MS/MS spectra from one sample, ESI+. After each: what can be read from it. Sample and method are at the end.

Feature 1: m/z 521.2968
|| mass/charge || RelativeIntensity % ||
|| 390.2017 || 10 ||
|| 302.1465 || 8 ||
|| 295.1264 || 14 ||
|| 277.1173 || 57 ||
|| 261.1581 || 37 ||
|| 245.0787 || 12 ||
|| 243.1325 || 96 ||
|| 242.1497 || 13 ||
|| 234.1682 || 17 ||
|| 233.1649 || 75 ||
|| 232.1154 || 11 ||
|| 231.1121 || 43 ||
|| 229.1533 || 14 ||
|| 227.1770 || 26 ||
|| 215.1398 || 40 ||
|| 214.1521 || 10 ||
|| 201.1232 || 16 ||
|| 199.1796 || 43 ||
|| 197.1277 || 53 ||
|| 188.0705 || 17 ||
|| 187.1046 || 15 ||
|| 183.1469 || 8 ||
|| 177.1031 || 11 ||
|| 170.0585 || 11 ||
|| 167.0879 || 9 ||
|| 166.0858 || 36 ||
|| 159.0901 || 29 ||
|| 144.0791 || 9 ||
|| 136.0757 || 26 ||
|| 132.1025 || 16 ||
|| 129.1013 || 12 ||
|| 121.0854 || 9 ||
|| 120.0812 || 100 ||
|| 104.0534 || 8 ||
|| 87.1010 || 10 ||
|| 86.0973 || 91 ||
Likely formula C26H40N4O7 ([M+H]+, ion C26H41N4O7+). Estimated probability 0.98. RT = 259 s.
Annotated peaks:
  86.0973 = C5H12N+
  120.0812 = C8H10N+
  132.1025 = C6H14NO2+
  136.0757 = C8H10NO+
  166.0858 = C9H12NO2+
  170.0585 = C9H6N4+•
  177.1031 = C10H13N2O+
  188.0705 = C11H10NO2+
  197.1277 = C10H17N2O2+
  201.1232 = C9H17N2O3+
  215.1398 = C10H19N2O3+
  231.1121 = C13H15N2O2+
  233.1649 = C14H21N2O+
  242.1497 = C11H20N3O3+
  245.0787 = C12H11N3O3+•
  390.2017 = C20H28N3O5+

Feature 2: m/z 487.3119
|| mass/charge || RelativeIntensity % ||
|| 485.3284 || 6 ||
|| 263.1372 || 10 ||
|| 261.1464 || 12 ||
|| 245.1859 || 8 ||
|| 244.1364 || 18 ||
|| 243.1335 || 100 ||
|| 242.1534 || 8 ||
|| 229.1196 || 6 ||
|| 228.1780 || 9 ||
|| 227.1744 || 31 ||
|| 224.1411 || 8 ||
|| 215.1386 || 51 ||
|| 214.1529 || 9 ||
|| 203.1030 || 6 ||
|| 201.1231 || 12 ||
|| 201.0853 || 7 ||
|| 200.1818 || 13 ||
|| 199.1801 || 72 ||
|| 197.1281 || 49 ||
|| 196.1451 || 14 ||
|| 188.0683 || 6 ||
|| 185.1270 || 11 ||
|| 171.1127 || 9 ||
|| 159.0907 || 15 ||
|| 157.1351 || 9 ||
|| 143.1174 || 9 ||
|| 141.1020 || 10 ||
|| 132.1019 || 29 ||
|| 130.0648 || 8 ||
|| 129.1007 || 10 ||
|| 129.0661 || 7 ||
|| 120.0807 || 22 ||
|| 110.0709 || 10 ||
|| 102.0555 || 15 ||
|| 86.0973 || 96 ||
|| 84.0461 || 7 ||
Likely formula C23H42N4O7 ([M+H]+, ion C23H43N4O7+). Estimated probability 0.95. RT = 257 s.
Annotated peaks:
  86.0973 = C5H12N+
  102.0555 = C4H8NO2+
  110.0709 = C5H8N3+
  120.0807 = C8H10N+
  129.0661 = C5H9N2O2+
  130.0648 = C9H8N+
  132.1019 = C6H14NO2+
  141.1020 = C7H13N2O+
  143.1174 = C7H15N2O+
  171.1127 = C8H15N2O2+
  196.1451 = C10H18N3O+
  197.1281 = C10H17N2O2+
  199.1801 = C11H23N2O+
  201.1231 = C9H17N2O3+
  203.1030 = C8H15N2O4+
  215.1386 = C10H19N2O3+
  242.1534 = C16H20NO+
  243.1335 = C11H19N2O4+
  245.1859 = C12H25N2O3+
  261.1464 = C14H19N3O2+•

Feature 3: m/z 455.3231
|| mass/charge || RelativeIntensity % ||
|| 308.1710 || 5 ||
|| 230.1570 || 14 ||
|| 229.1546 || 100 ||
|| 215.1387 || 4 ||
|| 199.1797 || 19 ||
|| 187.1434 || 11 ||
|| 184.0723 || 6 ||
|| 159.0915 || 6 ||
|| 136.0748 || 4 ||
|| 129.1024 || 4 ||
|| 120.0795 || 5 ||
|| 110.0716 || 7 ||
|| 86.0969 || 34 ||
Likely formula C23H42N4O5 ([M+H]+, ion C23H43N4O5+). Likely class: Polypeptides. Estimated probability 0.96. RT = 257 s.
Annotated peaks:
  86.0969 = C5H12N+
  110.0716 = C5H8N3+
  129.1024 = C6H13N2O+
  159.0915 = C10H11N2+
  184.0723 = C7H10N3O3+
  187.1434 = C9H19N2O2+
  199.1797 = C11H23N2O+
  215.1387 = C10H19N2O3+
  229.1546 = C11H21N2O3+

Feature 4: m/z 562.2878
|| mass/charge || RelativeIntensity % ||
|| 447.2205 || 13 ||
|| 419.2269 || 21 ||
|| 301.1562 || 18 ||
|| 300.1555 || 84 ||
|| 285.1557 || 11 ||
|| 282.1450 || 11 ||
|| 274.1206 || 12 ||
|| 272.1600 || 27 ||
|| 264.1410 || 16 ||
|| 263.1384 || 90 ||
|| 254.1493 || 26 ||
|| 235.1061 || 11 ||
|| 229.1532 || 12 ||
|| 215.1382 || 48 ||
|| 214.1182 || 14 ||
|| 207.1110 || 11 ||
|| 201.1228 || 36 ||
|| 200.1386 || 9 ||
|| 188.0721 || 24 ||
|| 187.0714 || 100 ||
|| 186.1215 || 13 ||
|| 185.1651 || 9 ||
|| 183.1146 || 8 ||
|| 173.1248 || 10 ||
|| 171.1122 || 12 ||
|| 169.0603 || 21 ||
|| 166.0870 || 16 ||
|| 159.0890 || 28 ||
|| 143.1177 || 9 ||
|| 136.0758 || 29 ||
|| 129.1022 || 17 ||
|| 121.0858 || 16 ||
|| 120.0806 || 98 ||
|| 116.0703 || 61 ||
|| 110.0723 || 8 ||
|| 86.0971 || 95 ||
Likely formula C27H39N5O8 ([M+H]+, ion C27H40N5O8+). Estimated probability 0.97. RT = 255 s.
Annotated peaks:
  86.0971 = C5H12N+
  116.0703 = C5H10NO2+
  120.0806 = C8H10N+
  129.1022 = C6H13N2O+
  136.0758 = C8H10NO+
  143.1177 = C7H15N2O+
  166.0870 = C9H12NO2+
  169.0603 = C7H9N2O3+
  171.1122 = C8H15N2O2+
  185.1651 = C10H21N2O+
  187.0714 = C7H11N2O4+
  200.1386 = C9H18N3O2+
  201.1228 = C9H17N2O3+
  214.1182 = C9H16N3O3+
  254.1493 = C12H20N3O3+
  263.1384 = C14H19N2O3+
  272.1600 = C12H22N3O4+
  282.1450 = C13H20N3O4+
  285.1557 = C12H21N4O4+
  300.1555 = C13H22N3O5+
  419.2269 = C18H33N3O8+•
Ranked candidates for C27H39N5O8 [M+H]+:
  CC(C)CC(NC(=O)CNC(=O)C(N)CCC(=O)O)C(=O)NC(Cc1ccccc1)C(=O)N1CCCC1C(=O)O (in silico) 10%
  CCC(C)C(NC(=O)CNC(=O)C(N)CCC(=O)O)C(=O)NC(Cc1ccccc1)C(=O)N1CCCC1C(=O)O (in silico) 5%
  not listed 85%

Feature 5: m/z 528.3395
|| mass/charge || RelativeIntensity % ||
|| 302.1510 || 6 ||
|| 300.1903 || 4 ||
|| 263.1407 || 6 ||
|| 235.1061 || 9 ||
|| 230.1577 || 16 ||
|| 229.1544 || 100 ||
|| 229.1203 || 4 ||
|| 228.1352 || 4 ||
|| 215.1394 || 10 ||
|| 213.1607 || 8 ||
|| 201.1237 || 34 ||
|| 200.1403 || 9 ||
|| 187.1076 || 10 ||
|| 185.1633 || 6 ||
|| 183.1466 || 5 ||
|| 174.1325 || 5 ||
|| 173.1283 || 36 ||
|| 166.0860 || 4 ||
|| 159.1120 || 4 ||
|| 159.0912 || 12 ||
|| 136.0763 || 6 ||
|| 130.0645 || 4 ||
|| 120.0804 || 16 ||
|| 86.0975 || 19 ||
Likely formula C25H45N5O7 ([M+H]+, ion C25H46N5O7+). Estimated probability 0.96. RT = 256 s.
Annotated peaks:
  120.0804 = C8H10N+
  130.0645 = C9H8N+
  136.0763 = C8H10NO+
  159.0912 = C10H11N2+
  166.0860 = C9H12NO2+
  173.1283 = C8H17N2O2+
  187.1076 = C8H15N2O3+
  200.1403 = C9H18N3O2+
  201.1237 = C9H17N2O3+
  213.1607 = C11H21N2O2+
  215.1394 = C10H19N2O3+
  228.1352 = C10H18N3O3+
  229.1544 = C11H21N2O3+

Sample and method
Sample origin: Kyphosus vaigiensis
Mass spectrometer: maXis
Preparation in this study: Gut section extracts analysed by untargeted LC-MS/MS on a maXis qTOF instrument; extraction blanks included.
Material: gut (foregut or midgut)
Setting: farmed
Treatment: Sargassum diet
Project: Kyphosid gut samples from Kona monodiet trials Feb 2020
Keywords: fish, seaweed, digestion, metabolomics
